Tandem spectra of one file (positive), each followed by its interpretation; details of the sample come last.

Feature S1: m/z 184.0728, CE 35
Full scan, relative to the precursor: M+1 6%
60.0813		3.78 = C3H10N+ (C2H5O4P lost)
86.0968		32.50 = C5H12N+ (H3PO4 lost)
98.9843		1.21
104.1073		2.26 = C5H14NO+ (HPO3 lost)
111.0552		1.17
124.9998		28.52 = C2H6O4P+ (C3H9N lost)
184.0730		100.00 = precursor
Result: The ion is C5H15NO4P+. Retention 12.5 min.

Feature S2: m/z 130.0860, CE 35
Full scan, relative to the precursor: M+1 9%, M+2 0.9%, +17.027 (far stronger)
84.0812		100.00 = C5H10N+ (CH2O2 lost)
130.0861		72.46 = precursor
Result: The ion is C6H12NO2+. Retention 12.6 min.

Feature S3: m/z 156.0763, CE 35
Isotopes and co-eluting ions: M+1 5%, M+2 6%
95.0607		8.47 = C5H7N2+ (CH3NO2 lost)
110.0714		100.00 = C5H8N3+ histidine immonium
156.0765		25.49 = precursor
Result: [M+H]+ of C6H9N3O2: histidine, NC(Cc1c[nH]cn1)C(=O)O. Retention 12.3 min.
Structure candidates for C6H9N3O2 [M+H]+, most likely first: histidine, NC(Cc1c[nH]cn1)C(=O)O, p=90%; not listed, p=10%

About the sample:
Organism or sample type: Mus musculus
MS platform: Thermo Q Exactive Orbitrap
Treatment: 13C-glucose infusion of dam for 3 hours
Time: embryonic day 12
Health: normal pregnancy (euglycemic)
Material: fetal brain
Genotype: wild type dam
Project: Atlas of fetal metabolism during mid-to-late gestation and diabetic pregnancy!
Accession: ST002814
